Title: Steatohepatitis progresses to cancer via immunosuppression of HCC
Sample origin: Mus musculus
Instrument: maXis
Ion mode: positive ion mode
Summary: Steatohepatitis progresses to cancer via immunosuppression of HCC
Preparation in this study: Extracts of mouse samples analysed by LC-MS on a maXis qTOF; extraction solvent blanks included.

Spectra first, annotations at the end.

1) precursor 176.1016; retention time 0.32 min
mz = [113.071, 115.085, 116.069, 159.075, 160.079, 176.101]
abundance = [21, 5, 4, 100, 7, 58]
annotation = ["C5H9N2O+", "C5H11N2O+", "C5H10NO2+ (*CCCC(N)C(=O)O)", "C6H11N2O3+", "", "C6H14N3O3+ (precursor)"]
2) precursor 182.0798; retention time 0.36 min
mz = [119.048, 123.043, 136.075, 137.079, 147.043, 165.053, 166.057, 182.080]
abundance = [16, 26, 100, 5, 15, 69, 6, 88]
annotation = ["C8H7O+", "C7H7O2+", "C8H10NO+", "", "C9H7O2+", "C9H9O3+", "", "C9H12NO3+ (precursor)"]
3) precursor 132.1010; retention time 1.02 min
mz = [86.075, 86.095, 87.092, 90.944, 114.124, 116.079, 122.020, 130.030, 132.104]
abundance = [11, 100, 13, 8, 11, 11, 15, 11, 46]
annotation = ["", "C5H12N+", "", "", "", "", "", "", ""]
4) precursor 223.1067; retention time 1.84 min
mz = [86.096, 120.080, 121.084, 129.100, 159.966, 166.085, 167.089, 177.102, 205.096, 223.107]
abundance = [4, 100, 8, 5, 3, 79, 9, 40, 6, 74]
annotation = ["", "C8H10N+ phenylalanine immonium", "", "", "", "C9H12NO2+ (*NC(Cc1ccccc1)C(=O)O)", "", "C10H13N2O+", "C11H13N2O2+", "C11H15N2O3+ (precursor)"]
5) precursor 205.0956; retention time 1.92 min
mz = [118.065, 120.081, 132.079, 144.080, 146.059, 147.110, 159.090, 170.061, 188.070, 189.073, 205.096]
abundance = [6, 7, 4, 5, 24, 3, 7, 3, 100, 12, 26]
annotation = ["C8H8N+", "", "C9H10N+", "C10H10N+", "C9H8NO+", "", "C10H11N2+", "C11H8NO+", "C11H10NO2+", "", "C11H13N2O2+ (precursor)"]
6) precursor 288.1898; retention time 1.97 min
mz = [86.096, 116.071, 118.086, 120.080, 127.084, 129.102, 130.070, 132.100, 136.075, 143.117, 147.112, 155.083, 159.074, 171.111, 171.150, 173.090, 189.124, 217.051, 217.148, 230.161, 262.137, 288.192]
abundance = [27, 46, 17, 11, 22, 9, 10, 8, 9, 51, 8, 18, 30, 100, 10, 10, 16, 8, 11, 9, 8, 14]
annotation = ["C5H12N+", "C5H10NO2+", "C5H12NO2+", "C8H10N+", "", "C6H13N2O+", "", "C6H14NO2+", "C8H10NO+", "C7H15N2O+", "C6H15N2O2+", "C12H11+", "C6H11N2O3+", "C8H15N2O2+", "C9H19N2O+", "C7H13N2O3+", "C8H17N2O3+", "", "", "", "", "C13H26N3O4+ (precursor)"]
7) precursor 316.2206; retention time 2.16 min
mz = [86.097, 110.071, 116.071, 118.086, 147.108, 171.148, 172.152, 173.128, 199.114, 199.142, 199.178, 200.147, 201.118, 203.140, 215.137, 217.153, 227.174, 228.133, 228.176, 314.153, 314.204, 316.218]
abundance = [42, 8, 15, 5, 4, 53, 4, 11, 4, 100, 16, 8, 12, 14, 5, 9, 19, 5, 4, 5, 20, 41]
annotation = ["C5H12N+", "C5H8N3+", "C5H10NO2+", "C5H12NO2+", "", "C9H19N2O+", "", "C8H17N2O2+", "", "C10H19N2O2+", "C11H23N2O+", "", "", "", "C10H19N2O3+", "C10H21N2O3+", "C12H23N2O2+", "C10H18N3O3+", "", "", "", "C15H30N3O4+ (precursor)"]
8) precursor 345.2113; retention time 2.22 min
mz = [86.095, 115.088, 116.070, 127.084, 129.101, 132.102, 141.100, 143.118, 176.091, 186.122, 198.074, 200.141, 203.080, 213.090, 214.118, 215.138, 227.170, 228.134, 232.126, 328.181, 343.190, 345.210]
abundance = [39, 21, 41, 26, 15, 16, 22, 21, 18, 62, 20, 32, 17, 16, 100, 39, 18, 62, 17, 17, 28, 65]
annotation = ["C5H12N+", "C5H11N2O+", "C5H10NO2+", "", "C6H13N2O+", "C6H14NO2+", "C7H13N2O+", "C7H15N2O+", "C7H14NO4+", "C8H16N3O2+", "C9H12NO4+", "C14H18N+", "", "", "C9H16N3O3+", "C10H19N2O3+", "", "C10H18N3O3+", "C9H18N3O4+", "C15H26N3O5+", "", "C15H29N4O5+ (precursor)"]
9) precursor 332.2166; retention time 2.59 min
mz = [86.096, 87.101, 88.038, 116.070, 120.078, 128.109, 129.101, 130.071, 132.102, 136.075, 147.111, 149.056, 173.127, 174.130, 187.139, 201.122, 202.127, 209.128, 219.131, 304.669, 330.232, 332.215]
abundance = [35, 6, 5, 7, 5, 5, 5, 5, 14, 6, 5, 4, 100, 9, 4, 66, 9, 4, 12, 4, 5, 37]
annotation = ["C5H12N+", "", "C3H6NO2+", "C5H10NO2+", "", "", "C6H13N2O+", "", "C6H14NO2+", "C8H10NO+", "C6H15N2O2+", "", "C8H17N2O2+", "", "", "C9H17N2O3+", "", "", "C9H19N2O4+", "", "", "C15H30N3O5+ (precursor)"]
10) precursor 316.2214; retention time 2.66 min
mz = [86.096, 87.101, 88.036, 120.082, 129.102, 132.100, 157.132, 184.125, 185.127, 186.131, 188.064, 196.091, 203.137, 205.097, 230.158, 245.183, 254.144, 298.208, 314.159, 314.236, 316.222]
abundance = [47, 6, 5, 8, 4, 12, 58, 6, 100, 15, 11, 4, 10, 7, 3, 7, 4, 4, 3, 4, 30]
annotation = ["C5H12N+", "", "", "C8H10N+", "", "C6H14NO2+", "C8H17N2O+", "", "C9H17N2O2+", "", "C6H10N3O4+", "", "C9H19N2O3+", "", "", "C12H25N2O3+", "", "C15H28N3O3+", "", "", "C15H30N3O4+ (precursor)"]
11) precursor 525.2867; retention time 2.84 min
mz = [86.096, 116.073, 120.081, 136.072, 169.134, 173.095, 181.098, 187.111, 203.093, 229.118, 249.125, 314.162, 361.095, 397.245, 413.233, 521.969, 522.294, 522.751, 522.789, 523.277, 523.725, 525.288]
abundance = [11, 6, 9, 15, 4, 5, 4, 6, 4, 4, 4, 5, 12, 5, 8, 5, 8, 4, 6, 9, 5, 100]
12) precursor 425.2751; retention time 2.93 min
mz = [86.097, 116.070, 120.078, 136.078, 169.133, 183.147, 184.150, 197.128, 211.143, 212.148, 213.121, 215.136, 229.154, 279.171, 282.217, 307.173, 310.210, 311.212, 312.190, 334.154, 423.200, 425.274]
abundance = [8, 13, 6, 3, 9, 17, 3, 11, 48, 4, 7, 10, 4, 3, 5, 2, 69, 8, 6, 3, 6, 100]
annotation = ["C5H12N+", "C5H10NO2+", "", "", "C9H17N2O+", "C10H19N2O+", "", "C10H17N2O2+", "C11H19N2O2+", "", "C10H17N2O3+", "C10H19N2O3+", "C11H21N2O3+", "", "", "", "C16H28N3O3+", "", "C15H26N3O4+", "", "", "C21H37N4O5+ (precursor)"]
13) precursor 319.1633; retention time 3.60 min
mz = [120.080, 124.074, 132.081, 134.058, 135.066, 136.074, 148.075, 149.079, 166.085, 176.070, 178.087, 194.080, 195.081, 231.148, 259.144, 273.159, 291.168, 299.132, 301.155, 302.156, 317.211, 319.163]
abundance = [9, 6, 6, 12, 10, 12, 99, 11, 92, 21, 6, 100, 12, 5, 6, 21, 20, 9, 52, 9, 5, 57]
annotation = ["C8H10N+", "C7H10NO+", "C9H10N+", "C8H8NO+", "C5H11O4+", "C8H10NO+", "C9H10NO+", "", "C9H12NO2+", "C10H10NO2+", "C10H12NO2+", "C10H12NO3+", "", "C14H19N2O+", "C15H19N2O2+", "C16H21N2O2+", "C16H23N2O3+", "", "C17H21N2O3+", "", "", "C17H23N2O4+ (precursor)"]
14) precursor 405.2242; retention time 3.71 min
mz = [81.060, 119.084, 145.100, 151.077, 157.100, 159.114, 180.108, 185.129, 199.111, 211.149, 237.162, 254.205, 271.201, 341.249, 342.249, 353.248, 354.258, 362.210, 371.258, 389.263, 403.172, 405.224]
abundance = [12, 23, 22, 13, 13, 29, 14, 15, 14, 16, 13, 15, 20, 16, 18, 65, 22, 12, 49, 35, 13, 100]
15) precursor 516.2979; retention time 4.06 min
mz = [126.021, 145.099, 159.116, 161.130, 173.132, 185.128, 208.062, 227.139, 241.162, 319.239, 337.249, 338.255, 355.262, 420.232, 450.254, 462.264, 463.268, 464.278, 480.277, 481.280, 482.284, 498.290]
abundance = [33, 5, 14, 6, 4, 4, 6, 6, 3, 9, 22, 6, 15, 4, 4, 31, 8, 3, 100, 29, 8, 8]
annotation = ["C2H8NO3S+", "", "", "", "", "", "", "", "", "C24H31+", "C24H33O+", "", "", "", "", "C26H40NO4S+", "", "", "C26H42NO5S+", "", "", "C26H44NO6S+"]
16) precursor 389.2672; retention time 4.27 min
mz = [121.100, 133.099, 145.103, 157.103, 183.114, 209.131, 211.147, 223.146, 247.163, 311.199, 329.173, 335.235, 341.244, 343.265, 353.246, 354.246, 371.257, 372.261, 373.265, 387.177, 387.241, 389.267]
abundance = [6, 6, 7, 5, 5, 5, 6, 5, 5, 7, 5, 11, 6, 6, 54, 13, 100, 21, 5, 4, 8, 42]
annotation = ["C9H13+", "C10H13+", "", "", "C14H15+", "C16H17+", "C16H19+", "", "", "C21H27O2+", "", "C24H31O+", "C23H33O2+", "", "C24H33O2+", "", "C24H35O3+", "", "", "", "", "C24H37O4+ (precursor)"]
17) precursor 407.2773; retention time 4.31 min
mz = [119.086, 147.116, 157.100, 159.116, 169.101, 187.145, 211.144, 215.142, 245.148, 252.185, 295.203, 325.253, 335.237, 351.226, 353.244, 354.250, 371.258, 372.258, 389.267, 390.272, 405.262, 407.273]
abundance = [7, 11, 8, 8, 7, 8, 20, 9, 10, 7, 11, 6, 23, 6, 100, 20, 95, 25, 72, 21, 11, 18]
annotation = ["C9H11+", "C11H15+", "C12H13+", "C12H15+", "C13H13+", "C14H19+", "", "C15H19O+", "", "", "C21H27O+", "C23H33O+", "C24H31O+", "", "C24H33O2+", "", "C24H35O3+", "", "C24H37O4+", "", "", "C24H39O5+ (precursor)"]
18) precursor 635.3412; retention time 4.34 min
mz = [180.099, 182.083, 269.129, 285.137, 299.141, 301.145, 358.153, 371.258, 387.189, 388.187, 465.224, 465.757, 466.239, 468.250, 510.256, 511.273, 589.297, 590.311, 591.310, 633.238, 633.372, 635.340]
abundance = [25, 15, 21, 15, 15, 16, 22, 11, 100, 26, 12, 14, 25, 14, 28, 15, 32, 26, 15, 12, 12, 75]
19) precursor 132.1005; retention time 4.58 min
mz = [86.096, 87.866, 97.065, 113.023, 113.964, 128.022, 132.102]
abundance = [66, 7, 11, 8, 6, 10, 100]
annotation = ["C5H12N+", "", "C6H9O+", "", "", "", "C6H14NO2+ (precursor)"]
20) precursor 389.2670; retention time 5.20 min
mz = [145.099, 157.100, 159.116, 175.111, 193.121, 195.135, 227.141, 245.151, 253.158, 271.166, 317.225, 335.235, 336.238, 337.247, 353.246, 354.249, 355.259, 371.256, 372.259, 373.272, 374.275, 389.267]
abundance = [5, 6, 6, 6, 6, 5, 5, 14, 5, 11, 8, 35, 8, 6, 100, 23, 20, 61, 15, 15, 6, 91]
annotation = ["C11H13+", "C12H13+", "C12H15+", "C12H15O+", "C12H17O2+", "C12H19O2+", "C16H19O+", "C16H21O2+", "", "C18H23O2+", "C24H29+", "C24H31O+", "", "", "C24H33O2+", "", "", "C24H35O3+", "", "", "", "C24H37O4+ (precursor)"]
21) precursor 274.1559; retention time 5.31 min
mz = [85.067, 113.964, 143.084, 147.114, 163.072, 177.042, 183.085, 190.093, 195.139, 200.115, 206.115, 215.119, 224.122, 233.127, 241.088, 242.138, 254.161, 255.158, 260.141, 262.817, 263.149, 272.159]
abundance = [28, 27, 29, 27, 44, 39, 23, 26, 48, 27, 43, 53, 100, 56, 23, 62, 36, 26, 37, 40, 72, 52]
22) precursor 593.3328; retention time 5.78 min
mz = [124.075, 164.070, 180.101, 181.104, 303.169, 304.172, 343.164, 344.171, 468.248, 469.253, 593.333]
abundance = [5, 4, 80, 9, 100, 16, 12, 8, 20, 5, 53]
annotation = ["C7H10NO+", "C9H10NO2+", "C10H14NO2+", "", "C17H23N2O3+", "", "", "", "", "", ""]
23) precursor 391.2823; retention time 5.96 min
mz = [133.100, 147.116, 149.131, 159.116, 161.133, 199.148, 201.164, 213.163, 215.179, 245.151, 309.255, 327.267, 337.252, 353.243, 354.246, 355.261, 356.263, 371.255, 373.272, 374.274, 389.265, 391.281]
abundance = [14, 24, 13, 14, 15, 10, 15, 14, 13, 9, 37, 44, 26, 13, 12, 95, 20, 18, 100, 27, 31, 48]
annotation = ["C10H13+", "C11H15+", "C11H17+", "C12H15+", "C12H17+", "C15H19+", "C15H21+", "C16H21+", "C16H23+", "C16H21O2+", "C23H33+", "C23H35O+", "C24H33O+", "", "", "C24H35O2+", "", "", "C24H37O3+", "", "", "C24H39O4+ (precursor)"]
24) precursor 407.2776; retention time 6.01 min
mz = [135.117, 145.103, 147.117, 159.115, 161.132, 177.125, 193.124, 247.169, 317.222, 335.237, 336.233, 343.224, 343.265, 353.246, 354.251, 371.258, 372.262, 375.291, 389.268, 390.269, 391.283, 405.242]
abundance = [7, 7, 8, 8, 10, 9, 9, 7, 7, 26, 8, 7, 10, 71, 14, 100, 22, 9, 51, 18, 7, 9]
annotation = ["C10H15+", "", "C11H15+", "C12H15+", "C12H17+", "C12H17O+", "", "C16H23O2+", "C24H29+", "C24H31O+", "", "C22H31O3+", "C23H35O2+", "C24H33O2+", "", "C24H35O3+", "", "", "C24H37O4+", "", "", ""]
25) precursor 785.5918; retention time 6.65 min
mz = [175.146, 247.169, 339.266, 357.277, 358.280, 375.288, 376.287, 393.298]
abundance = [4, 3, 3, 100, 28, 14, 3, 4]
annotation = ["", "", "", "C24H37O2+", "", "C24H39O3+", "", ""]

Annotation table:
1 (176.1016): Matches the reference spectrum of Citrulline. Formula C6H13N3O3, ion [M+H]+, structure C(N)(=O)NCCCC(N)C(=O)O.
2 (182.0798): Tyrosine, C9H11NO3, [M+H]+, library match (level 2). SMILES NC(Cc1ccc(O)cc1)C(=O)O. (Carboxylic acids and derivatives)
3 (132.1010): Likely formula C6H13NO2 ([M+H]+, ion C6H14NO2+). Confidence 0.98.
Possible structures for C6H13NO2 [M+H]+ (probability): Isoleucine, CCC(C)C(N)C(=O)O 18%; Leucine, CC(C)CC(N)C(=O)O 5%; something else 77%
4 (223.1067): Neutral formula C11H14N2O3 ([M+H]+); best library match Glycyl-L-phenylalanine, SMILES NCC(=O)NC(Cc1ccccc1)C(=O)O. (Organic acids and derivatives / Carboxylic acids and derivatives)
5 (205.0956): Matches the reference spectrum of Tryptophan. Formula C11H12N2O2, ion [M+H]+, structure NC(Cc1c[nH]c2ccccc12)C(=O)O. The spectrum does not separate it from O=C(O)CNCc1c[nH]c2ccccc12.
6 (288.1898): Likely formula C13H25N3O4 ([M+H]+, ion C13H26N3O4+). Confidence 0.95.
Possible structures for C13H25N3O4 [M+H]+ (probability): Gly-Leu-Val, CC(C)CC(NC(=O)CN)C(=O)NC(C(=O)O)C(C)C 6%; Gly-Ile-Val, CCC(C)C(NC(=O)CN)C(=O)NC(C(=O)O)C(C)C 4%; something else 90%
7 (316.2206): Likely formula C15H29N3O4 ([M+H]+, ion C15H30N3O4+).
8 (345.2113): Likely formula C15H28N4O5 ([M+H]+, ion C15H29N4O5+). Confidence 0.93.
Possible structures for C15H28N4O5 [M+H]+ (probability): Asn-Val-Ile, CCC(C)C(NC(=O)C(NC(=O)C(N)CC(N)=O)C(C)C)C(=O)O 7%; Asn-Val-Leu, CC(C)CC(NC(=O)C(NC(=O)C(N)CC(N)=O)C(C)C)C(=O)O 5%; Asn-Ile-Val, CCC(C)C(NC(=O)C(N)CC(N)=O)C(=O)NC(C(=O)O)C(C)C 3%; something else 85%
9 (332.2166): Likely formula C15H29N3O5 ([M+H]+, ion C15H30N3O5+). Confidence 0.96.
Possible structures for C15H29N3O5 [M+H]+ (probability): Ser-Leu-Leu, CC(C)CC(NC(=O)C(CC(C)C)NC(=O)C(N)CO)C(=O)O 23%; Ser-Leu-Ile, CCC(C)C(NC(=O)C(CC(C)C)NC(=O)C(N)CO)C(=O)O 9%; Ser-Ile-Leu, CCC(C)C(NC(=O)C(N)CO)C(=O)NC(CC(C)C)C(=O)O 7%; Ser-Ile-Ile, CCC(C)C(NC(=O)C(NC(=O)C(N)CO)C(C)CC)C(=O)O 5%; something else 56%
10 (316.2214): Likely formula C15H29N3O4 ([M+H]+, ion C15H30N3O4+).
11 (525.2867): No confident match or formula.
12 (425.2751): Likely formula C21H36N4O5 ([M+H]+, ion C21H37N4O5+).
Possible structures for C21H36N4O5 [M+H]+ (probability): CC(C)CC(N)C(=O)N1CCCC1C(=O)NC(C(=O)N1CCCC1C(=O)O)C(C)C (in silico) 7%; CCC(C)C(N)C(=O)N1CCCC1C(=O)NC(C(=O)N1CCCC1C(=O)O)C(C)C (in silico) 5%; something else 88%
13 (319.1633): Likely formula C17H22N2O4 ([M+H]+, ion C17H23N2O4+). Confidence 0.90.
14 (405.2242): No annotation.
15 (516.2979): Level 3: C26H45NO7S | [M+H]+ | taurohyocholic acid or isomer | C1CC2C3C(O)C(O)C4CC(O)CCC4(C)C3CCC2(C)C1C(C)CCC(=O)NCCS(=O)(=O)O Ambiguous: Taurocholic acid (CC(CCC(=O)NCCS(=O)(=O)O)C1CCC2C3C(O)CC4CC(O)CCC4(C)C3CC(O)C12C) fits too.
16 (389.2672): The ion is C24H37O4+. Likely class: Steroids and steroid derivatives. Confidence 1.00. Co-elutes with 17, which gives this ion as a fragment: possibly formed in the source.
17 (407.2773): The ion is C24H39O5+.
18 (635.3412): Not annotated.
19 (132.1005): Likely formula C6H13NO2 ([M+H]+, ion C6H14NO2+). Likely class: Carboxylic acids and derivatives.
Possible structures for C6H13NO2 [M+H]+ (probability): Isoleucine, CCC(C)C(N)C(=O)O 19%; Leucine, CC(C)CC(N)C(=O)O 5%; something else 76%
20 (389.2670): The ion is C24H37O4+. Likely class: Steroids and steroid derivatives.
21 (274.1559): Unassigned.
22 (593.3328): Likely formula C33H44N4O6 ([M+H]+, ion C33H45N4O6+). Likely class: Tetrapyrroles and derivatives. Confidence 0.99.
Possible structures for C33H44N4O6 [M+H]+ (probability): Urobilinogen, CCC1=C(C)C(Cc2[nH]c(Cc3[nH]c(CC4NC(=O)C(C)=C4CC)c(C)c3CCC(=O)O)c(CCC(=O)O)c2C)NC1=O 47%; CCC1=C(C)C(Cc2[nH]c(Cc3[nH]c(CC4NC(=O)C(CC)=C4C)c(C)c3CCC(=O)O)c(CCC(=O)O)c2C)NC1=O 14%; something else 39%
23 (391.2823): Level 3: C24H38O4 | [M+H]+ | 12-Ketolithocholic acid or isomer | C12CC(=O)C3(C)C(C(C)CCC(=O)O)CCC3C1CCC1CC(O)CCC12C
24 (407.2776): The ion is C24H39O5+. Confidence 1.00.
25 (785.5918): The ion is C48H81O8+.
Possible structures for C24H40O4 [2M+H]+ (probability): ChenoDeoxyCholic acid, CC(CCC(=O)O)C1CCC2C3C(O)CC4CC(O)CCC4(C)C3CCC12C 30%; Hyodeoxycholic acid, CC(CCC(=O)O)C1CCC2C3CC(O)C4CC(O)CCC4(C)C3CCC12C 6%; something else 64%
